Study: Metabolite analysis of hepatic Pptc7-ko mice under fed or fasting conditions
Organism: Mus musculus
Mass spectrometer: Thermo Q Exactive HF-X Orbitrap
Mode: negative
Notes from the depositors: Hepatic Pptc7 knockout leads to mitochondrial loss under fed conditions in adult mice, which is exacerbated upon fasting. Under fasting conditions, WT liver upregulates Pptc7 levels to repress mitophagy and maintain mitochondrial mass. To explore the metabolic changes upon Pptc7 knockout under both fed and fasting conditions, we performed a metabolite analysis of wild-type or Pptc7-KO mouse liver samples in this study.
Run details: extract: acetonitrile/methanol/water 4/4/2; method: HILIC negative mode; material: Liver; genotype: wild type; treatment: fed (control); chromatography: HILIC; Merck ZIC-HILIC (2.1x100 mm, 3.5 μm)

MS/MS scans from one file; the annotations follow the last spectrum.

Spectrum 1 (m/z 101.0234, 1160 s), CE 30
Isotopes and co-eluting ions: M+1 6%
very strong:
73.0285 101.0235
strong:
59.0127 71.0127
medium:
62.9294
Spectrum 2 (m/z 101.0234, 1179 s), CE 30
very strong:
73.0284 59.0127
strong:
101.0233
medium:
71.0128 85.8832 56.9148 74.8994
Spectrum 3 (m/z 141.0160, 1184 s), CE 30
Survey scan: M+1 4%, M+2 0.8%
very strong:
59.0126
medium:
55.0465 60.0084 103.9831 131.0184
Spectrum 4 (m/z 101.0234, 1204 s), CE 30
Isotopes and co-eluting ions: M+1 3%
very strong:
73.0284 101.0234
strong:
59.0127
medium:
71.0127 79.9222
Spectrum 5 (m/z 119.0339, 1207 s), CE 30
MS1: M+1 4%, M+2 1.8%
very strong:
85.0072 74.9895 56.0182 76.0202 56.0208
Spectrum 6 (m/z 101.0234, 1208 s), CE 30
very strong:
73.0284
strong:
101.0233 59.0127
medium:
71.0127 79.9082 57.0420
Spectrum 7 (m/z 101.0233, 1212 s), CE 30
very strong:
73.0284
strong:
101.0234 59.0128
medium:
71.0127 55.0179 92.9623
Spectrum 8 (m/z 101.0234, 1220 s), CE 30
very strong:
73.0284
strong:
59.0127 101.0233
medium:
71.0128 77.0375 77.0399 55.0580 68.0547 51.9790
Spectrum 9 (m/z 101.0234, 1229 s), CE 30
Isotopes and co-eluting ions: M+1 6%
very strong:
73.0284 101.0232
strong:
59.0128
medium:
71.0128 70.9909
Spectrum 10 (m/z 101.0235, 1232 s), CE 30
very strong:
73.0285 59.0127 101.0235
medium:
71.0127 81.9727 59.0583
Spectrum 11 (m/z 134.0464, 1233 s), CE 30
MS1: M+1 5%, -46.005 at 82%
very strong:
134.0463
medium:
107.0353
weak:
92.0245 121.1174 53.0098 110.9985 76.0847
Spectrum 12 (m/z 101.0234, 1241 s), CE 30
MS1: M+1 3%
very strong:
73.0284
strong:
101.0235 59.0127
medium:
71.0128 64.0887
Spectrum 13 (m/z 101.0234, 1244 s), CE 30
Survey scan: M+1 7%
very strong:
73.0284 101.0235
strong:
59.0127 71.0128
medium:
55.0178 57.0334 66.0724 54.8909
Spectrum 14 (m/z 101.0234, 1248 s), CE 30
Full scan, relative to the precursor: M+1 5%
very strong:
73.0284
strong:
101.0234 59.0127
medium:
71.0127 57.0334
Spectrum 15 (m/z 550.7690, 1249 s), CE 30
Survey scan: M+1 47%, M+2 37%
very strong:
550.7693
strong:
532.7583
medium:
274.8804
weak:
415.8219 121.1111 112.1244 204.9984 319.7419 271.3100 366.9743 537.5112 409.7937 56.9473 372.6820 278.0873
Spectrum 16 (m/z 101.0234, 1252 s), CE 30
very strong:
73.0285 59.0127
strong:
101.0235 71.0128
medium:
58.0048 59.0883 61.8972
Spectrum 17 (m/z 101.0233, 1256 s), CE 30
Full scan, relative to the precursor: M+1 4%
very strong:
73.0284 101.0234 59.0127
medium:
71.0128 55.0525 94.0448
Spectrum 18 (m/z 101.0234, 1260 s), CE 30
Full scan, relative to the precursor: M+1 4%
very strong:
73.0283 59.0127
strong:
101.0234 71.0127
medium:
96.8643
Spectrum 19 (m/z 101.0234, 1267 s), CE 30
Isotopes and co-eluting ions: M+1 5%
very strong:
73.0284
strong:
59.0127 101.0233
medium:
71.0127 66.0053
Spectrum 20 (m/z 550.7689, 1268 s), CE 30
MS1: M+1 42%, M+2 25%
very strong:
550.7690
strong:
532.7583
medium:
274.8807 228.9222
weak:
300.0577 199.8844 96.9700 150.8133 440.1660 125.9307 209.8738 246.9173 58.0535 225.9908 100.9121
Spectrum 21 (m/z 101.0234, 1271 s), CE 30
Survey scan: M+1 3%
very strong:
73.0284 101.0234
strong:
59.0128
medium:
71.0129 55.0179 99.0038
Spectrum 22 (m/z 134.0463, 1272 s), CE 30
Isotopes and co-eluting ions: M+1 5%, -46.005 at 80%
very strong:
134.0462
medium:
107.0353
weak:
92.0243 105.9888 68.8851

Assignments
1 (101.0234): Ion formula C4H5O3-; adduct and structure open.
Assigned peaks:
- 101.0235 = C4H5O3- (precursor)
- 73.0285 = C3H5O2- loss of CO
- 71.0127 = C3H3O2- loss of CH2O
- 59.0127 = C2H3O2- loss of C2H2O
2 (101.0234): Ion formula C4H5O3-; adduct and structure open.
Assigned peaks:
- 101.0233 = C4H5O3- (precursor)
- 73.0284 = C3H5O2- loss of CO
- 71.0128 = C3H3O2- loss of CH2O
- 59.0127 = C2H3O2- loss of C2H2O
3 (141.0160): Unassigned.
4 (101.0234): Ion formula C4H5O3-; adduct and structure open.
Assigned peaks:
- 101.0234 = C4H5O3- (precursor)
- 73.0284 = C3H5O2- loss of CO
- 71.0127 = C3H3O2- loss of CH2O
- 59.0127 = C2H3O2- loss of C2H2O
5 (119.0339): No confident match or formula.
6 (101.0234): Ion formula C4H5O3-; adduct and structure open.
Assigned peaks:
- 101.0233 = C4H5O3- (precursor)
- 73.0284 = C3H5O2- loss of CO
- 71.0127 = C3H3O2- loss of CH2O
- 59.0127 = C2H3O2- loss of C2H2O
7 (101.0233): Ion formula C4H5O3-; adduct and structure open.
Assigned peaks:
- 101.0234 = C4H5O3- (precursor)
- 73.0284 = C3H5O2- loss of CO
- 71.0127 = C3H3O2- loss of CH2O
- 59.0128 = C2H3O2- loss of C2H2O
- 55.0179 = C3H3O- loss of CH2O2
8 (101.0234): Ion formula C4H5O3-; adduct and structure open.
Assigned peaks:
- 101.0233 = C4H5O3- (precursor)
- 73.0284 = C3H5O2- loss of CO
- 71.0128 = C3H3O2- loss of CH2O
- 59.0127 = C2H3O2- loss of C2H2O
9 (101.0234): Ion formula C4H5O3-; adduct and structure open.
Assigned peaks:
- 101.0232 = C4H5O3- (precursor)
- 73.0284 = C3H5O2- loss of CO
- 71.0128 = C3H3O2- loss of CH2O
- 59.0128 = C2H3O2- loss of C2H2O
10 (101.0235): Ion formula C4H5O3-; adduct and structure open.
Assigned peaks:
- 101.0235 = C4H5O3- (precursor)
- 73.0285 = C3H5O2- loss of CO
- 71.0127 = C3H3O2- loss of CH2O
- 59.0127 = C2H3O2- loss of C2H2O
11 (134.0464): Ion formula C5H4N5-; adduct and structure open.
Assigned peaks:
- 134.0463 = C5H4N5- (precursor)
- 107.0353 = C4H3N4- loss of HCN
- 92.0245 = C4H2N3- loss of CH2N2
12 (101.0234): Ion formula C4H5O3-; adduct and structure open.
Assigned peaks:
- 101.0235 = C4H5O3- (precursor)
- 73.0284 = C3H5O2- loss of CO
- 71.0128 = C3H3O2- loss of CH2O
- 59.0127 = C2H3O2- loss of C2H2O
13 (101.0234): Ion formula C4H5O3-; adduct and structure open.
Assigned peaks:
- 101.0235 = C4H5O3- (precursor)
- 73.0284 = C3H5O2- loss of CO
- 71.0128 = C3H3O2- loss of CH2O
- 59.0127 = C2H3O2- loss of C2H2O
- 57.0334 = C3H5O- loss of CO2
- 55.0178 = C3H3O- loss of CH2O2
14 (101.0234): Ion formula C4H5O3-; adduct and structure open.
Assigned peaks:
- 101.0234 = C4H5O3- (precursor)
- 73.0284 = C3H5O2- loss of CO
- 71.0127 = C3H3O2- loss of CH2O
- 59.0127 = C2H3O2- loss of C2H2O
- 57.0334 = C3H5O- loss of CO2
15 (550.7690): Not annotated.
16 (101.0234): Ion formula C4H5O3-; adduct and structure open.
Assigned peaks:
- 101.0235 = C4H5O3- (precursor)
- 73.0285 = C3H5O2- loss of CO
- 71.0128 = C3H3O2- loss of CH2O
- 59.0127 = C2H3O2- loss of C2H2O
17 (101.0233): Ion formula C4H5O3-; adduct and structure open.
Assigned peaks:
- 101.0234 = C4H5O3- (precursor)
- 73.0284 = C3H5O2- loss of CO
- 71.0128 = C3H3O2- loss of CH2O
- 59.0127 = C2H3O2- loss of C2H2O
18 (101.0234): Ion formula C4H5O3-; adduct and structure open.
Assigned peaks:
- 101.0234 = C4H5O3- (precursor)
- 73.0283 = C3H5O2- loss of CO
- 71.0127 = C3H3O2- loss of CH2O
- 59.0127 = C2H3O2- loss of C2H2O
19 (101.0234): Ion formula C4H5O3-; adduct and structure open.
Assigned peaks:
- 101.0233 = C4H5O3- (precursor)
- 73.0284 = C3H5O2- loss of CO
- 71.0127 = C3H3O2- loss of CH2O
- 59.0127 = C2H3O2- loss of C2H2O
20 (550.7689): Not annotated.
21 (101.0234): Ion formula C4H5O3-; adduct and structure open.
Assigned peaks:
- 101.0234 = C4H5O3- (precursor)
- 73.0284 = C3H5O2- loss of CO
- 71.0129 = C3H3O2- loss of CH2O
- 59.0128 = C2H3O2- loss of C2H2O
- 55.0179 = C3H3O- loss of CH2O2
22 (134.0463): Ion formula C5H4N5-; adduct and structure open.
Assigned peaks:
- 134.0462 = C5H4N5- (precursor)
- 107.0353 = C4H3N4- loss of HCN
- 92.0243 = C4H2N3- loss of CH2N2
